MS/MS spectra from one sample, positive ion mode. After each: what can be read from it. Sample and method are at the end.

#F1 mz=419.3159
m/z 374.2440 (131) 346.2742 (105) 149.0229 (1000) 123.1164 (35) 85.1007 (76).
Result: Ion C26H43O4+, likely [M+H]+ of C26H42O4; structure open. Class: Benzene and substituted derivatives. RT = 874 s.
Peak assignments: 149.0229 C8H5O3+ | 85.1007 C6H13+
Structure candidates for C26H42O4 [M+H]+, most likely first: 0.30 Diisononyl phthalate, CC(C)CCCCCCOC(=O)c1ccccc1C(=O)OCCCCCCC(C)C | 0.06 2-(16-methylheptadecoxycarbonyl)benzoic acid, CC(C)CCCCCCCCCCCCCCCOC(=O)c1ccccc1C(=O)O | 0.06 2-octadecoxycarbonylbenzoic acid, CCCCCCCCCCCCCCCCCCOC(=O)c1ccccc1C(=O)O | 0.06 Octyl decyl phthalate, CCCCCCCCCCOC(=O)c1ccccc1C(=O)OCCCCCCCC | 0.04 Dinonyl phthalate, CCCCCCCCCOC(=O)c1ccccc1C(=O)OCCCCCCCCC | 0.48 something else

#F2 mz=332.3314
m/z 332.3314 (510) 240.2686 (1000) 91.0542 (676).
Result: [M]+ of C23H42N: Benzyl-dimethyl-tetradecylammonium, CCCCCCCCCCCCCC[N+](C)(C)Cc1ccccc1, or an isomer much like it. Class: Benzene and substituted derivatives. RT = 877 s.
Peak assignments: 332.3314 precursor | 240.2686 C16H34N+ (C7H8 lost) | 91.0542 C7H7+
Structure candidates for C23H42N [M]+, most likely first: 0.98 Benzyl-dimethyl-tetradecylammonium, CCCCCCCCCCCCCC[N+](C)(C)Cc1ccccc1 | 0.02 something else

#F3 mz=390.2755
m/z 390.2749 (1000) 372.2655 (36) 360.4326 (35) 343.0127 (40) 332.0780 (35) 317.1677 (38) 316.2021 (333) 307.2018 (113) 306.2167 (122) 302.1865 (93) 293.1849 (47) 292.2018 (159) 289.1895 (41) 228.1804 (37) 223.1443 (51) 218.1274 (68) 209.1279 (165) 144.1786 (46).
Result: Ion C22H36N3O3+, likely [M+H]+ of C22H35N3O3; structure open. RT = 881 s.
Peak assignments: 390.2749 precursor | 316.2021 C20H28O3+• | 306.2167 C17H28N3O2+ (C5H8O lost) | 302.1865 C19H26O3+• | 293.1849 C16H25N2O3+ (C6H11N lost) | 292.2018 C16H26N3O2+ (C6H10O lost) | 289.1895 C17H25N2O2+ | 218.1274 C12H16N3O+ | 209.1279 C11H17N2O2+
Structure candidates for C22H35N3O3 [M+H]+, most likely first: 0.14 CCC(C)(C)C(=O)Nc1cc(NC(=O)C(C)(C)C)cc(NC(=O)C(C)(C)C)c1 | 0.09 CC(C)(C)CC(=O)Nc1cc(NC(=O)C(C)(C)C)cc(NC(=O)C(C)(C)C)c1 | 0.77 something else

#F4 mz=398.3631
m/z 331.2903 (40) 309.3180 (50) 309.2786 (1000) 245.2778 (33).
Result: Composition C24H48NO3+; not identified further. Class: Fatty Acyls. RT = 889 s.
Peak assignments: 309.2786 C20H37O2+ (C4H11NO lost)

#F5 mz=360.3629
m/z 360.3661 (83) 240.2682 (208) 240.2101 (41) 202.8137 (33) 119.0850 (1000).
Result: Composition C25H46N+; not identified further. Class: Benzene and substituted derivatives. RT = 894 s.
Peak assignments: 240.2682 C16H34N+ | 119.0850 C9H11+

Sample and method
Species: Sorghum bicolor
MS platform: Orbitrap Fusion
Study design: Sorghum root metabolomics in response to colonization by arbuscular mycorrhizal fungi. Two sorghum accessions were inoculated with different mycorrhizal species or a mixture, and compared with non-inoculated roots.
Strain: accession PI29
Method: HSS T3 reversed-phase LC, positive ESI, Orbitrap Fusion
Material: root
Study: Sorghum Root Metabolomics
Tags: Sorghum, root, plant
